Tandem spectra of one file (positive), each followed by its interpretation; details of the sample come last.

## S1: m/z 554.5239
s (above 50% of base peak): [156.138 [C9H18NO+],554.524 [C33H68N3O3+ precursor]]
m (10-50%): [170.154 [C10H20NO+]]
w (below 10%): [157.141,184.169 [C11H22NO+],382.367 [C24H48NO2+]]
What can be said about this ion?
Ion C33H68N3O3+; neutral C33H67N3O3, RDBE 2; structure open. Observed at 8.3 min.

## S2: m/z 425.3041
s (above 50% of base peak): [69.070 [C5H9+],425.304 [C28H41O3+ precursor]]
m (10-50%): [57.070 [C4H9+],81.070 [C6H9+],83.085 [C6H11+],95.085 [C7H11+],107.085 [C8H11+],109.101 [C8H13+],123.117 [C9H15+],189.091 [C12H13O2+],231.138 [C15H19O2+],283.169 [C19H23O2+],407.293 [C28H39O2+ loss of H2O],408.298]
Which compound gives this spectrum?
The ion is C28H41O3+. Confidence 1.00. Observed at 8.3 min.

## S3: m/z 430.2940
s (above 50% of base peak): [214.107 [C10H16NO4+],412.283 [C26H38NO3+ loss of H2O]]
m (10-50%): [161.132 [C12H17+],170.117 [C9H16NO2+ (piece *c1c(O)c(C(C)CC)n(C)c1O)],182.117 [C10H16NO2+],340.226 [C22H30NO2+ loss of C4H10O2],358.237 [C22H32NO3+ (piece *C1C=CC2CC(C)CC(C)C2C1C(=O)c1c(O)c(C(C)CC)n(C)c1O)],394.273 [C26H36NO2+ loss of 2 H2O],413.287,430.294 [C26H40NO4+ precursor]]
w (below 10%): [120.081,163.148 [C12H19+],196.096 [C10H14NO3+ (piece *C(=O)c1c(O)c(C(C)CC)n(C)c1O)],213.163 [C16H21+]]
What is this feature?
[M+H]+ of C26H39NO4; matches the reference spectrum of CCC(C)c1c(O)c(C(=O)C2C3C(C)CC(C)CC3C=CC2C2(C)OC2C)c(O)n1C. Observed at 8.0 min.

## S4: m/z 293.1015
s (above 50% of base peak): [257.080 [C15H13O4+ loss of 2 H2O]]
m (10-50%): [229.085 [C14H13O3+ loss of CH2O2 + H2O],275.091 [C15H15O5+ loss of H2O]]
w (below 10%): [201.091 [C13H13O2+ loss of C2H4O4],211.075 [C14H11O2+ loss of CH6O4],213.091 [C14H13O2+ loss of CH4O4],231.101 [C14H15O3+ loss of CH2O3],239.070 [C15H11O3+ loss of 3 H2O],258.084]
What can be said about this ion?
Neutral formula C15H16O6 ([M+H]+); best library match Altenuene, SMILES COc1cc(O)c2c(c1)C1=CC(O)C(O)CC1(C)OC2=O. Observed at 8.3 min.

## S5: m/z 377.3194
s (above 50% of base peak): [69.070 [C5H9+],377.319 [C28H41+ precursor]]
m (10-50%): [57.070 [C4H9+],81.070 [C6H9+],83.085 [C6H11+],95.085 [C7H11+],102.091,123.117 [C9H15+],125.132 [C9H17+],157.101 [C12H13+],159.116 [C12H15+],251.179 [C19H23+],252.186 [C19H24+•],337.166]
Identity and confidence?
The ion is C28H41+. Likely class: Steroids and steroid derivatives. Confidence 1.00. Observed at 8.1 min.

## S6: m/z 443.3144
s (above 50% of base peak): [69.070 [C5H9+],443.314 [C28H43O4+ precursor]]
m (10-50%): [57.070 [C4H9+],71.049 [C4H7O+],81.070 [C6H9+],83.085 [C6H11+],95.085 [C7H11+],107.085 [C8H11+],125.132 [C9H17+],283.169 [C19H23O2+],397.309 [C27H41O2+ loss of CH2O2],407.294 [C28H39O2+ loss of 2 H2O],415.320 [C27H43O3+ loss of CO],425.304 [C28H41O3+ loss of H2O]]
Annotation?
The ion is C28H43O4+. Confidence 1.00. Observed at 8.3 min.

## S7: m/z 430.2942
s (above 50% of base peak): [214.107 [C10H16NO4+],412.283 [C26H38NO3+ loss of H2O]]
m (10-50%): [69.070 [C5H9+],83.085,161.132 [C12H17+],170.117 [C9H16NO2+ (piece *c1c(O)c(C(C)CC)n(C)c1O)],182.117 [C10H16NO2+],340.226 [C22H30NO2+ loss of C4H10O2],358.237 [C22H32NO3+ (piece *C1C=CC2CC(C)CC(C)C2C1C(=O)c1c(O)c(C(C)CC)n(C)c1O)],394.273 [C26H36NO2+ loss of 2 H2O],413.287,430.294 [C26H40NO4+ precursor]]
w (below 10%): [163.148 [C12H19+],213.163 [C16H21+]]
Best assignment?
Level 2: C26H39NO4 | [M+H]+ | CCC(C)c1c(O)c(C(=O)C2C3C(C)CC(C)CC3C=CC2C2(C)OC2C)c(O)n1C. Observed at 8.2 min.

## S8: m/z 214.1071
s (above 50% of base peak): [172.096 [C8H14NO3+ loss of C2H2O]]
m (10-50%): [57.070 [C4H9+],214.107 [C10H16NO4+ precursor]]
w (below 10%): [85.065 [C5H9O+],86.096 [C5H12N+],156.080,159.116,173.099,196.096 [C10H14NO3+ loss of H2O]]
What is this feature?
The ion is C10H16NO4+. Confidence 1.00. Observed at 8.2 min.

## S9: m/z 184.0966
s (above 50% of base peak): [184.096 [C9H14NO3+ precursor]]
m (10-50%): [125.060 [C7H9O2+ loss of C2H5NO],139.075 [C8H11O2+ loss of CH3NO],141.983,167.070 [C9H11O3+ loss of NH3]]
w (below 10%): [81.070 [C6H9+],97.065 [C6H9O+ loss of C3H5NO2],116.972,117.979,121.101,142.050 [C6H8NO3+ loss of C3H6],142.086 [C7H12NO2+ loss of C2H2O],157.086 [C8H13O3+ loss of HCN],166.086 [C9H12NO2+ loss of H2O]]
Identity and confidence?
The ion is C9H14NO3+. Confidence 0.99. Observed at 8.2 min.
Chance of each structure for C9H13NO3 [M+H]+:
- 3-Aipta, CC(=O)C1=C(O)C(C(C)C)NC1=O, p=10%
- other, p=90%

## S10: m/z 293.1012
s (above 50% of base peak): [257.080 [C15H13O4+ loss of 2 H2O]]
m (10-50%): [229.085 [C14H13O3+ loss of CH2O2 + H2O],275.091 [C15H15O5+ loss of H2O]]
w (below 10%): [201.091 [C13H13O2+ loss of C2H4O4],213.091 [C14H13O2+ loss of CH4O4],231.101 [C14H15O3+ loss of CH2O3],239.070 [C15H11O3+ loss of 3 H2O],258.084,293.102 [C15H17O6+ precursor]]
What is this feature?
Level 2: Altenuene | C15H16O6 | [M+H]+ | COc1cc(O)c2c(c1)C1=CC(O)C(O)CC1(C)OC2=O. Observed at 8.1 min.

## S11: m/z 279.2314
s (above 50% of base peak): [67.054 [C5H7+],81.070 [C6H9+],95.085 [C7H11+],109.101 [C8H13+],279.231 [C18H31O2+ precursor]]
m (10-50%): [69.070 [C5H9+],93.070 [C7H9+],121.101,123.117 [C9H15+],135.117 [C10H15+],137.132 [C10H17+],149.023]
w (below 10%): [83.085 [C6H11+],107.085 [C8H11+]]
What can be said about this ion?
The ion is C18H31O2+. Confidence 1.00. Observed at 8.3 min.

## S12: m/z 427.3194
s (above 50% of base peak): [69.070 [C5H9+],189.091 [C12H13O2+],409.309 [C28H41O2+ loss of H2O]]
m (10-50%): [57.070 [C4H9+],81.070 [C6H9+],83.085 [C6H11+],95.085 [C7H11+],109.101 [C8H13+],123.117 [C9H15+],125.132 [C9H17+],285.184 [C19H25O2+],410.313,427.320 [C28H43O3+ precursor]]
w (below 10%): [107.085 [C8H11+]]
Best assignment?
Likely formula C28H42O3 ([M+H]+, ion C28H43O3+). Confidence 0.80. Observed at 8.2 min.
Chance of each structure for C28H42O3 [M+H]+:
- 5,8-Epidioxyergosta-6,9(11),22-trien-3-ol, CC(C)C(C)C=CC(C)C1CCC2C34C=CC5(CC(O)CCC5(C)C3=CCC12C)OO4, p=7%
- CC(C)C(C)C=CC(C)C1CCC2C3C(=O)C4OC45CC(O)CCC5(C)C3=CCC12C, p=6%
- other, p=87%

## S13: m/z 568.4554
s (above 50% of base peak): [368.351 [C23H46NO2+],568.455 [C33H62NO6+ precursor]]
m (10-50%): [81.070 [C6H9+],102.091 [C5H12NO+],123.117 [C9H15+],311.294 [C20H39O2+],369.354]
w (below 10%): [62.060 [C2H8NO+],84.081 [C5H10N+],312.297,394.367 [C25H48NO2+]]
Identity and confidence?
Likely formula C33H61NO6 ([M+H]+, ion C33H62NO6+). Confidence 0.97. Observed at 8.1 min.
Chance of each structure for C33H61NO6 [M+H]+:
- CCCCCCCCCCCCCCCCCC(=O)OCCN1C(C)(C)CC(OC(=O)CCC(=O)O)CC1(C)C (in silico), p=22%
- other, p=78%

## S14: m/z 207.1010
s (above 50% of base peak): [84.960,135.044 [C8H7O2+ loss of C4H8O]]
m (10-50%): [102.970,125.986,133.065 [C9H9O+ loss of C3H6O2],143.997,161.096 [C11H13O+ loss of CH2O2],167.012,189.091 [C12H13O2+ loss of H2O]]
w (below 10%): [120.081,145.065 [C10H9O+ loss of C2H6O2],147.044 [C9H7O2+ loss of C3H8O],171.080 [C12H11O+ loss of 2 H2O],207.101 [C12H15O3+ precursor]]
Annotation?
The ion is C12H15O3+. Confidence 0.93. Observed at 8.0 min.

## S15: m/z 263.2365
s (above 50% of base peak): [81.070 [C6H9+],95.085 [C7H11+],263.236 [C18H31O+ precursor]]
m (10-50%): [67.054 [C5H7+],93.070 [C7H9+],107.085 [C8H11+],109.101 [C8H13+],121.101,123.117 [C9H15+],133.101 [C10H13+],147.117 [C11H15+],149.132 [C11H17+],163.148 [C12H19+],245.226 [C18H29+ loss of H2O]]
Identity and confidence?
The ion is C18H31O+. Confidence 1.00. Observed at 8.2 min.

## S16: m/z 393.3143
s (above 50% of base peak): [69.070 [C5H9+],393.314 [C28H41O+ precursor]]
m (10-50%): [57.070 [C4H9+],81.070 [C6H9+],83.085 [C6H11+],95.085 [C7H11+],109.101 [C8H13+],125.132 [C9H17+],227.143 [C16H19O+],251.179 [C19H23+],267.174 [C19H23O+],268.181 [C19H24O+•],269.189 [C19H25O+],375.304 [C28H39+ loss of H2O]]
What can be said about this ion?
The ion is C28H41O+. Confidence 0.95. Observed at 8.3 min.

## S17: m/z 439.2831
s (above 50% of base peak): [69.070 [C5H9+]]
m (10-50%): [57.070 [C4H9+],81.070 [C6H9+],83.085 [C6H11+],95.085 [C7H11+],107.085 [C8H11+],109.101 [C8H13+],121.101,123.117 [C9H15+],133.101 [C10H13+],147.116 [C11H15+],163.073,165.091 [C10H13O2+],393.278 [C27H37O2+ loss of CH2O2]]
Identity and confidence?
Tentative composition C28H39O4+. Confidence 0.84. Observed at 8.1 min.

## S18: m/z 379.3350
s (above 50% of base peak): [69.070 [C5H9+]]
m (10-50%): [57.070 [C4H9+],81.070 [C6H9+],83.085 [C6H11+],95.085 [C7H11+],125.132 [C9H17+],145.101 [C11H13+],159.116 [C12H15+],379.336 [C28H43+ precursor]]
w (below 10%): [107.085 [C8H11+],109.101 [C8H13+],133.101 [C10H13+],147.117 [C11H15+],253.195 [C19H25+]]
What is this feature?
The ion is C28H43+. Confidence 1.00. Observed at 8.3 min.
Chance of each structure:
- Ergosterol, CC(C)C(C)C=CC(C)C1CCC2C3=CC=C4CC(O)CCC4(C)C3CCC21C as [M+H-H2O]+, p=26%
- CC(C)C(C)C=CC(C)C1CCC2C3C(O)C=C4CC(O)CCC4(C)C3CCC12C as [M+H-2H2O]+, p=8%
- CC1=C(C=CC2=CCCC3(C)C2CCC3C(C)C=CC(C)C(C)C)CC(O)CC1 as [M+H-H2O]+, p=4%
- ergosta-7,22-diene-3beta,6beta-diol, CC(C)C(C)C=CC(C)C1CCC2C3=CC(O)C4CC(O)CCC4(C)C3CCC21C as [M+H-2H2O]+, p=3%
- other, p=59%

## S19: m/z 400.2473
s (above 50% of base peak): [201.163 [C15H21+]]
m (10-50%): [81.070 [C6H9+],95.085 [C7H11+],105.070 [C8H9+],107.085 [C8H11+],109.065,109.101 [C8H13+],121.101,145.101 [C11H13+],159.117 [C12H15+],178.086 [C10H12NO2+],196.097 [C10H14NO3+],382.237 [C24H32NO3+ loss of H2O],400.247 [C24H34NO4+ precursor]]
Annotation?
Formula C24H33NO4, ion [M+H]+. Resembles Altersetin (C12C=CC(C=CC=CC)C(C)(C(O)=C3C(=O)C(C(C)O)N=C3O)C1CCC(C)C2) but not peak for peak; possibly an isomer. The spectrum does not separate it from CC=CC=CC1C=CC2CC(C)CCC2C1(C)C(=O)c1c(O)[nH]c(C(C)O)c1O. Observed at 8.3 min.

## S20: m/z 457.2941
s (above 50% of base peak): [69.070 [C5H9+],137.023 [C7H5O3+],203.070 [C12H11O3+]]
m (10-50%): [57.070 [C4H9+],81.070 [C6H9+],83.085 [C6H11+],95.085 [C7H11+],205.085 [C12H13O3+],217.086 [C13H13O3+],245.117 [C15H17O3+],247.132 [C15H19O3+],297.148 [C19H21O3+],421.273 [C28H37O3+ loss of 2 H2O],439.282 [C28H39O4+ loss of H2O]]
Annotation?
The ion is C28H41O5+. Confidence 1.00. Observed at 8.2 min.

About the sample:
Source: Alternaria
MS platform: Q Exactive
This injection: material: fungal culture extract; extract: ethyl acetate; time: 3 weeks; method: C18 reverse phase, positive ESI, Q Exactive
Title: Chemical and Genetic Fungal Diversity
Accession: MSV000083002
